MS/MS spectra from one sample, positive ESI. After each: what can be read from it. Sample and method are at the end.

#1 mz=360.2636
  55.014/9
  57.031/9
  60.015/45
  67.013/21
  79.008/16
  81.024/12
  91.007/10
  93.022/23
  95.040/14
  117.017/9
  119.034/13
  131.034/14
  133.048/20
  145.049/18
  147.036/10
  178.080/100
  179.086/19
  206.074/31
Unassigned. Observed at 2.5 min.

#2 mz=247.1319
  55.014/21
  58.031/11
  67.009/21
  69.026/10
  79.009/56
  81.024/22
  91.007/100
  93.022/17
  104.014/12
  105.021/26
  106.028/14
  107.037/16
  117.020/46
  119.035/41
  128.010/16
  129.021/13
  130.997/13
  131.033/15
No annotation. Observed at 2.8 min.

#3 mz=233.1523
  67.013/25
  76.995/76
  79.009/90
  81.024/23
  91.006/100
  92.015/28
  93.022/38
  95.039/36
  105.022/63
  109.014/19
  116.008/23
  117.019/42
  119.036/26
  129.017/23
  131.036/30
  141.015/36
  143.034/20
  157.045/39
No confident match or formula. Observed at 3.0 min.

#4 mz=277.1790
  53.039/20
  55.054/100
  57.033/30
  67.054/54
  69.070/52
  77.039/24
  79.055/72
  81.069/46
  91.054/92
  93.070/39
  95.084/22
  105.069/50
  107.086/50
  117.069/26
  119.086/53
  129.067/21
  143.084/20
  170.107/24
Ion formula C17H25O3+; adduct and structure open. Observed at 3.3 min.
Assigned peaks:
  143.084 C11H11+ (loss of C6H14O3)
  119.086 C9H11+ (loss of C8H14O3)
  117.069 C9H9+ (loss of C8H16O3)
  107.086 C8H11+ (loss of C9H14O3)
  105.069 C8H9+ (loss of C9H16O3)
  95.084 C7H11+ (loss of C10H14O3)
  93.070 C7H9+ (loss of C10H16O3)
  91.054 C7H7+ (loss of C10H18O3)
  81.069 C6H9+ (loss of C11H16O3)
  79.055 C6H7+ (loss of C11H18O3)
  77.039 C6H5+
  69.070 C5H9+
  67.054 C5H7+
  57.033 C3H5O+
  55.054 C4H7+
  53.039 C4H5+

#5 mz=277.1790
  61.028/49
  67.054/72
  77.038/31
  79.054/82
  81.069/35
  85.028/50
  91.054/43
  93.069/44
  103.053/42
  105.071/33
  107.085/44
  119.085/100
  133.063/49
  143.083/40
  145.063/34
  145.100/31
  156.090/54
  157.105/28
Ion formula C17H25O3+; adduct and structure open. Observed at 3.4 min.
Assigned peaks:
  145.100 C11H13+ (loss of C6H12O3)
  145.063 C10H9O+ (loss of C7H16O2)
  133.063 C9H9O+ (loss of C8H16O2)
  119.085 C9H11+ (loss of C8H14O3)
  107.085 C8H11+ (loss of C9H14O3)
  103.053 C8H7+ (loss of C9H18O3)
  93.069 C7H9+ (loss of C10H16O3)
  91.054 C7H7+ (loss of C10H18O3)
  85.028 C4H5O2+ (loss of C13H20O)
  81.069 C6H9+ (loss of C11H16O3)
  79.054 C6H7+ (loss of C11H18O3)
  77.038 C6H5+
  67.054 C5H7+
  61.028 C2H5O2+

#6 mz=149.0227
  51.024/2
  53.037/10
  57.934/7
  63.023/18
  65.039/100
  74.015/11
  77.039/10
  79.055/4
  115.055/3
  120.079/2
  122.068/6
Ion formula C8H5O3+; adduct and structure open. Observed at 3.5 min.
Assigned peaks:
  77.039 C6H5+ (loss of C2O3)
  65.039 C5H5+ (loss of C3O3)
  63.023 C5H3+ (loss of C3H2O3)

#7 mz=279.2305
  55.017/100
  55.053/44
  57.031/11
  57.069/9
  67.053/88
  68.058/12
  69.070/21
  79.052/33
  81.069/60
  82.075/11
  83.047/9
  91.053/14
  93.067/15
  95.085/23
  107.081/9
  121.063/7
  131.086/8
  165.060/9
Ion formula C18H31O2+; adduct and structure open. Observed at 3.5 min.
Assigned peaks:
  131.086 C10H11+ (loss of C8H20O2)
  95.085 C7H11+ (loss of C11H20O2)
  91.053 C7H7+ (loss of C11H24O2)
  81.069 C6H9+ (loss of C12H22O2)
  69.070 C5H9+
  67.053 C5H7+
  57.069 C4H9+
  55.053 C4H7+
  55.017 C3H3O+

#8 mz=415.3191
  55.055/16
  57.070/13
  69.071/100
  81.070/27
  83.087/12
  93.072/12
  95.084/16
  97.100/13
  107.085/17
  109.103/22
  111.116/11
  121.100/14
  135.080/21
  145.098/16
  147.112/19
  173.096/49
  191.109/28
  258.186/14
Level 3: related to the [M+H]+ ion of Ergosterol peroxide, CC(C)C(C)C=CC(C)C1CCC2C1(C)CCC1C23C=CC2(CC(O)CCC12C)OO3, with -CH2 (-14.0157 Da). Likely C27H42O3, observed as [M+H]+. The formula is firmer than the structure. Observed at 3.6 min.
Assigned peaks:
  173.096 C12H13O+
  135.080 C9H11O+
  121.100 C9H13+
  107.085 C8H11+
  97.100 C7H13+
  95.084 C7H11+
  81.070 C6H9+
  69.071 C5H9+
  57.070 C4H9+
  55.055 C4H7+

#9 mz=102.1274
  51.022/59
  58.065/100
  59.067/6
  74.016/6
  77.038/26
Likely formula C6H15N ([M+H]+, ion C6H16N+). Observed at 3.8 min.
Assigned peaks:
  58.065 C3H8N+ (loss of C3H8)
Structure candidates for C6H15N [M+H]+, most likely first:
  25% Triethylamine, CCN(CC)CC
  11% 1,3-Dimethylbutylamine, CC(C)CC(C)N
  8% N,N-dimethylbutylamine, CCCCN(C)C
  56% other

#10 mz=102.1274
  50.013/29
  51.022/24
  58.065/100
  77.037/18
Likely formula C6H15N ([M+H]+, ion C6H16N+). Observed at 4.1 min.
Assigned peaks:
  58.065 C3H8N+ (loss of C3H8)
Structure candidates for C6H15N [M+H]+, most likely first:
  27% Triethylamine, CCN(CC)CC
  11% 1,3-Dimethylbutylamine, CC(C)CC(C)N
  11% Dipropylamine, CCCNCCC
  9% N,N-dimethylbutylamine, CCCCN(C)C
  42% other

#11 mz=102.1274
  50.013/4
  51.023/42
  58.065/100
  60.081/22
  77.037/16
Likely formula C6H15N ([M+H]+, ion C6H16N+). Class: Organonitrogen compounds. Observed at 4.1 min.
Assigned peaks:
  60.081 C3H10N+ (loss of C3H6)
  58.065 C3H8N+ (loss of C3H8)
Structure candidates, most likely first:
  40% Triethylamine, CCN(CC)CC as [M+H]+
  22% trimethyl(propyl)azanium, CCC[N+](C)(C)C as [M]+
  5% N,N-dimethylbutylamine, CCCCN(C)C as [M+H]+
  4% diethyl(dimethyl)azanium, CC[N+](C)(C)CC as [M]+
  29% other

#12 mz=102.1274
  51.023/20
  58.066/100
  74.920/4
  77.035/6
Likely formula C6H15N ([M+H]+, ion C6H16N+). Observed at 4.1 min.
Assigned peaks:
  58.066 C3H8N+ (loss of C3H8)
Structure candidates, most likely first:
  40% Triethylamine, CCN(CC)CC as [M+H]+
  22% trimethyl(propyl)azanium, CCC[N+](C)(C)C as [M]+
  5% N,N-dimethylbutylamine, CCCCN(C)C as [M+H]+
  4% diethyl(dimethyl)azanium, CC[N+](C)(C)CC as [M]+
  29% other

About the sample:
Source given for the study: Marine sponges, algae and tunicates
Preparation in this study: Ethanol extracts partitioned with n-BuOH, analysed by UPLC-QTOF-MS/MS (Agilent 6545); pure compounds run as authentic standards.
Study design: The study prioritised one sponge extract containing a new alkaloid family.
Sample: material: marine sponge n-BuOH extract; extract: n-BuOH partition of EtOH extract; method: UPLC-QTOF MS/MS, Agilent 6545
Dataset: Marine Specimens Lab
